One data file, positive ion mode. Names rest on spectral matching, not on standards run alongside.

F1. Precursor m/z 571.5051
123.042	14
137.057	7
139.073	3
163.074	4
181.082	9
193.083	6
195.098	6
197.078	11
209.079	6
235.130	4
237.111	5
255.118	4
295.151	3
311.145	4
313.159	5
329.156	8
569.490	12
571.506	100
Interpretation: No confident match or formula. tR 624 s.

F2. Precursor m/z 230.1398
66.036	3
107.060	40	C6H7N2+ (loss of C6H9N3)
121.077	4	C7H9N2+ (loss of C5H7N3)
124.087	43	C6H10N3+ (loss of C6H6N2)
131.060	4	C8H7N2+ (loss of C4H9N3)
147.092	4	C9H11N2+ (loss of C3H5N3)
148.087	58	C8H10N3+ (loss of C4H6N2)
149.082	17	C7H9N4+ (loss of C5H7N)
172.087	8	C10H10N3+ (loss of C2H6N2)
189.113	18	C10H13N4+ (loss of C2H3N)
190.118	3
228.273	4
230.140	100	C12H16N5+ precursor
Interpretation: The ion is C12H16N5+. Likely class: Diazines. tR 732 s.

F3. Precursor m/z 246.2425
70.067	9
84.960	4
88.076	8
98.989	4
102.092	4
105.070	4
106.086	11
109.066	4
123.078	4
133.015	4
147.116	4
149.094	4
228.232	24	C14H30NO+ (loss of H2O)
244.205	6
246.242	100	C14H32NO2+ precursor
Interpretation: The ion is C14H32NO2+. tR 280 s.

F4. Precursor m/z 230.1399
66.036	5	C4H4N+ (loss of C8H12N4)
85.029	7
100.956	5
107.060	33	C6H7N2+ (loss of C6H9N3)
118.970	16
124.087	52	C6H10N3+ (loss of C6H6N2)
128.963	6
132.945	6
148.087	57	C8H10N3+ (loss of C4H6N2)
149.083	24	C7H9N4+ (loss of C5H7N)
172.087	12	C10H10N3+ (loss of C2H6N2)
189.113	7	C10H13N4+ (loss of C2H3N)
230.140	100	C12H16N5+ precursor
Interpretation: The ion is C12H16N5+. tR 734 s.

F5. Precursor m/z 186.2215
74.097	16	C4H12N+ (loss of C8H16)
125.106	6
170.098	5
186.221	100	C12H28N+ precursor
Interpretation: The ion is C12H28N+. tR 729 s.

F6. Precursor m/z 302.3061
88.075	9
102.092	4
106.086	7
107.087	2
109.101	4	C8H13+ (loss of C10H27NO2)
111.080	4	C7H11O+ (loss of C11H29NO)
123.081	4
123.117	3	C9H15+ (loss of C9H25NO2)
139.007	7
139.075	4
258.280	5	C16H36NO+ (loss of C2H4O)
284.296	19	C18H38NO+ (loss of H2O)
300.185	3
302.306	100	C18H40NO2+ precursor
Interpretation: The ion is C18H40NO2+. tR 357 s.

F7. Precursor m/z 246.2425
70.066	3
85.102	1	C6H13+ (loss of C8H19NO2)
88.076	8
99.045	1
102.092	5
106.086	12
109.064	1
139.005	1
175.031	1
184.205	1	C12H26N+ (loss of C2H6O2)
202.217	3	C12H28NO+ (loss of C2H4O)
228.232	22	C14H30NO+ (loss of H2O)
229.236	1
244.201	1
246.242	100	C14H32NO2+ precursor
Interpretation: The ion is C14H32NO2+. tR 279 s.

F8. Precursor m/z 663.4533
123.042	14
137.057	12
181.083	12
195.099	10
197.078	10
209.077	8
255.121	14
329.158	14
383.146	9
439.203	31	C26H32O4P+
440.209	8
495.266	100	C30H40O4P+ (loss of C12H24)
496.270	33
551.328	65	C34H48O4P+ (loss of C8H16)
552.331	30
607.391	36	C38H56O4P+ (loss of C4H8)
608.395	17
663.448	18	C42H64O4P+ precursor
Interpretation: C42H63O4P, [M+H]+: Tris(2,4-di-tert-butylphenyl)phosphate or an isomer (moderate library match). CC(C)(C)c1ccc(OP(=O)(Oc2ccc(C(C)(C)C)cc2C(C)(C)C)Oc2ccc(C(C)(C)C)cc2C(C)(C)C)c(C(C)(C)C)c1. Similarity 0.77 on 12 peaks. tR 660 s.

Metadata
Acquired on: maXis
Study design: Fecal metabolomics of mice to study how APE1 protects the digestive tract from DNA damage initiated by bacterial infection. Mouse groups (wild type, heterozygous, and other genotypes) were sampled at several weeks.
Run type: blank
Method: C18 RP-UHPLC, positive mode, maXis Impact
Title: SEED Mouse Fecal
